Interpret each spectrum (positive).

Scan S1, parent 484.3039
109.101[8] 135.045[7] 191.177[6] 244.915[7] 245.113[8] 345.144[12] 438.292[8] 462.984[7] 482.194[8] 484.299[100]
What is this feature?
Not annotated. Eluted at 200 s.

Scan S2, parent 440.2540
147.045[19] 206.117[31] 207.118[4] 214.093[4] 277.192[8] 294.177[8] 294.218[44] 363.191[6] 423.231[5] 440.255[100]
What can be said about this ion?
Likely formula C25H33N3O4 ([M+H]+, ion C25H34N3O4+). (p = 0.94). Eluted at 151 s.
Assigned peaks: m/z 147.045 C9H7O2+ | m/z 206.117 C12H16NO2+ | m/z 277.192 C16H25N2O2+ | m/z 294.218 C16H28N3O2+ | m/z 423.231 C25H31N2O4+ | m/z 440.255 precursor
Possible structures for C25H33N3O4 [M+H]+ (probability): O=C(C=Cc1ccc(O)cc1)NCCCCNCCCNC(=O)CCc1ccc(O)cc1 (in silico) 0.13 | other 0.87

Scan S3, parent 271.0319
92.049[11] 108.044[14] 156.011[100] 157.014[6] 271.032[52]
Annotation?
sulfamethizole, C9H10N4O2S2, [M+H]+, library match (level 2). SMILES Cc1nnc(NS(=O)(=O)c2ccc(N)cc2)s1. Class: Benzenoids > Benzene and substituted derivatives. Eluted at 134 s.
Assigned peaks: m/z 92.049 C6H6N+ | m/z 108.044 C6H6NO+ | m/z 156.011 C6H6NO2S+ | m/z 271.032 precursor

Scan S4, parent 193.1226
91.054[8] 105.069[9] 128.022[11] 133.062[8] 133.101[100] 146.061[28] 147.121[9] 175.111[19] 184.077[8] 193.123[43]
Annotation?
Likely formula C12H16O2 ([M+H]+, ion C12H17O2+). (p = 0.91). Eluted at 139 s.
Assigned peaks: m/z 91.054 C7H7+ | m/z 105.069 C8H9+ | m/z 133.101 C10H13+ | m/z 175.111 C12H15O+ | m/z 193.123 precursor
Possible structures for C12H16O2 [M+H]+ (probability): Dimethylbenzylcarbinyl acetate, CC(=O)OC(C)(C)Cc1ccccc1 0.13 | CC(=O)OC1CC2CC1C1CC=CC21 0.07 | other 0.80

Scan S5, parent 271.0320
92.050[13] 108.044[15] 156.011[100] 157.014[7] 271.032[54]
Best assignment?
[M+H]+, C9H10N4O2S2, Cc1nnc(NS(=O)(=O)c2ccc(N)cc2)s1, sulfamethizole [level 2]. Belongs to Benzene and substituted derivatives. Eluted at 133 s.
Assigned peaks: m/z 92.050 C6H6N+ | m/z 108.044 C6H6NO+ | m/z 156.011 C6H6NO2S+ | m/z 271.032 precursor

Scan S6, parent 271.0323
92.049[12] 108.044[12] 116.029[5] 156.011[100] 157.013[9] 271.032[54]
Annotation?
Putatively sulfamethizole (C9H10N4O2S2, [M+H]+): Cc1nnc(NS(=O)(=O)c2ccc(N)cc2)s1. (Benzene and substituted derivatives). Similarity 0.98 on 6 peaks. Eluted at 133 s.
Assigned peaks: m/z 92.049 C6H6N+ | m/z 108.044 C6H6NO+ | m/z 116.029 C3H6N3S+ | m/z 156.011 C6H6NO2S+ | m/z 271.032 precursor

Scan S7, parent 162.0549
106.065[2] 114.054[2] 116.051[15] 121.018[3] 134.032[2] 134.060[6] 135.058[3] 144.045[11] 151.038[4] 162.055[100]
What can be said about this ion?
The ion is C9H8NO2+. Class: Quinolines and derivatives. (p = 1.00). Eluted at 93 s.
Assigned peaks: m/z 106.065 C7H8N+ | m/z 116.051 C8H6N+ | m/z 134.060 C8H8NO+ | m/z 144.045 C9H6NO+ | m/z 162.055 precursor

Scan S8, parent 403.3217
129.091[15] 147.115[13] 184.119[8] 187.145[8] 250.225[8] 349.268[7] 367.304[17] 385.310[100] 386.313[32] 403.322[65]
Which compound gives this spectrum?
The ion is C26H43O3+. (p = 0.97). Eluted at 268 s.
Assigned peaks: m/z 129.091 C7H13O2+ | m/z 367.304 C26H39O+ | m/z 385.310 C26H41O2+ | m/z 403.322 precursor
Possible structures for C26H42O3 [M+H]+ (probability): CC(=O)C12CCCCC1CC1C3CC(C)C4(O)CC(O)CCC4(C)C3CCC12C 0.17 | other 0.83

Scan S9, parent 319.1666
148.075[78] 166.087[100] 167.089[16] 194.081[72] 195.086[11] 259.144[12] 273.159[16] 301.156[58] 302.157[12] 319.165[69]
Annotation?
Likely formula C17H22N2O4 ([M+H]+, ion C17H23N2O4+). (p = 0.93). Eluted at 193 s.
Assigned peaks: m/z 148.075 C9H10NO+ | m/z 166.087 C9H12NO2+ | m/z 194.081 C10H12NO3+ | m/z 259.144 C15H19N2O2+ | m/z 273.159 C16H21N2O2+ | m/z 301.156 C17H21N2O3+ | m/z 319.165 precursor

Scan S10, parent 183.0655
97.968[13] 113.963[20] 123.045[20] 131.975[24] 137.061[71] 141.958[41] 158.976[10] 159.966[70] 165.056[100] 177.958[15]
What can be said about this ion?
The ion is C9H11O4+. Class: Phenylpropanoic acids. (p = 0.91). Eluted at 67 s.
Assigned peaks: m/z 123.045 C7H7O2+ | m/z 137.061 C8H9O2+ | m/z 165.056 C9H9O3+
Possible structures for C9H10O4 [M+H]+ (probability): 3,5-Dihydroxyphenylpropionoic acid, O=C(O)CCc1cc(O)cc(O)c1 0.38 | Dihydrocaffeic acid, O=C(O)CCc1ccc(O)c(O)c1 0.13 | other 0.49

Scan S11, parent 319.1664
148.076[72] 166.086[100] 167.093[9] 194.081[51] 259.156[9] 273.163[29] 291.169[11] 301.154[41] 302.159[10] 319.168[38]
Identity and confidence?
Likely formula C17H22N2O4 ([M+H]+, ion C17H23N2O4+). (p = 0.93). Eluted at 199 s.
Assigned peaks: m/z 148.076 C9H10NO+ | m/z 166.086 C9H12NO2+ | m/z 194.081 C10H12NO3+ | m/z 301.154 C17H21N2O3+ | m/z 319.168 precursor

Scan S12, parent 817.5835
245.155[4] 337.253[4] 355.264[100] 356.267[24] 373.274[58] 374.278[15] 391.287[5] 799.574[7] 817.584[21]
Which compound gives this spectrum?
The ion is C48H81O10+. Class: Steroids and steroid derivatives. (p = 1.00). Eluted at 272 s.
Assigned peaks: m/z 245.155 C16H21O2+ | m/z 337.253 C24H33O+ | m/z 355.264 C24H35O2+ | m/z 373.274 C24H37O3+ | m/z 391.287 C24H39O4+ | m/z 799.574 C48H79O9+ | m/z 817.584 precursor
Possible structures for C24H40O5 [2M+H]+ (probability): cholic acid, CC(CCC(=O)O)C1CCC2C3C(O)CC4CC(O)CCC4(C)C3CC(O)C12C 0.30 | other 0.70

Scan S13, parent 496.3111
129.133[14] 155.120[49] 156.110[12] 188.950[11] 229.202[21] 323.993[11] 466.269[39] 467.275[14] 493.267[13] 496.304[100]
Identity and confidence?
Unknown. Eluted at 108 s.

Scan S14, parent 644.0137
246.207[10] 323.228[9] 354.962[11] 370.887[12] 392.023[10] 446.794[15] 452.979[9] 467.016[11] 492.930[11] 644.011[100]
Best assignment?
No confident match or formula. Eluted at 119 s.

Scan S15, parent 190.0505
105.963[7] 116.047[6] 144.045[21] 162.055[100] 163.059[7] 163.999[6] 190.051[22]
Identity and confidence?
The ion is C10H8NO3+. Class: Quinolines and derivatives. (p = 1.00). Eluted at 94 s.
Assigned peaks: m/z 144.045 C9H6NO+ | m/z 162.055 C9H8NO2+ | m/z 190.051 precursor

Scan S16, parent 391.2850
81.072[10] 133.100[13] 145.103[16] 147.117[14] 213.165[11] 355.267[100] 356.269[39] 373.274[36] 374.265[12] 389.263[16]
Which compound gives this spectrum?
The ion is C24H39O4+. Class: Steroids and steroid derivatives. (p = 0.99). Eluted at 237 s.
Assigned peaks: m/z 145.103 C11H13+ | m/z 147.117 C11H15+ | m/z 213.165 C16H21+ | m/z 355.267 C24H35O2+ | m/z 373.274 C24H37O3+

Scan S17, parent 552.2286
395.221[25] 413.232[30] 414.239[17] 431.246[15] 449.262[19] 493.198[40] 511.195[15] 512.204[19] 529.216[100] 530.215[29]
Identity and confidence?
Not annotated. Eluted at 261 s.

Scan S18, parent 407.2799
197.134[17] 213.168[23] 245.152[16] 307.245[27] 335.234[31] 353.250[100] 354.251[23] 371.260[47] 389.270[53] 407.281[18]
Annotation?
The ion is C24H39O5+. Class: Steroids and steroid derivatives. (p = 1.00). Eluted at 255 s.
Assigned peaks: m/z 197.134 C15H17+ | m/z 307.245 C23H31+ | m/z 353.250 C24H33O2+ | m/z 371.260 C24H35O3+ | m/z 389.270 C24H37O4+ | m/z 407.281 precursor

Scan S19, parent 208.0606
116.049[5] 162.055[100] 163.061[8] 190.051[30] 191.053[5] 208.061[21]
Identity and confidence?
The ion is C10H10NO4+. (p = 1.00). Eluted at 92 s.
Assigned peaks: m/z 116.049 C8H6N+ | m/z 162.055 C9H8NO2+ | m/z 190.051 C10H8NO3+ | m/z 208.061 precursor

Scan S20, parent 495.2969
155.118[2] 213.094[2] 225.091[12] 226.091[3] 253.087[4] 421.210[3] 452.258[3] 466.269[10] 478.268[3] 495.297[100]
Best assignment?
Likely formula C28H38N4O4 ([M+H]+, ion C28H39N4O4+). (p = 0.95). Eluted at 139 s.
Assigned peaks: m/z 155.118 C8H15N2O+ | m/z 225.091 C15H13O2+ | m/z 253.087 C16H13O3+ | m/z 452.258 C26H34N3O4+ | m/z 466.269 C27H36N3O4+ | m/z 478.268 C28H36N3O4+ | m/z 495.297 precursor
Possible structures for C28H38N4O4 [M+H]+ (probability): O=C1CC2NCCCNCCCCN(CCCN1)C(=O)CCc1ccc(O)c(c1)Oc1ccc2cc1 (in silico) 0.08 | O=C1CC2NCCCNCCCCN(CCCN1)C(=O)C(Cc1ccc(O)cc1)c1cc2ccc1O (in silico) 0.03 | other 0.89

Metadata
Organism or sample type: Homo sapiens
Mass spectrometer: impact
Method: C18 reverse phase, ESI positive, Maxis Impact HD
Extract: ethanol-water (9:1)
Time: day 24
Clinical group: healthy
Material: feces
Dataset: Malawi Legume Study
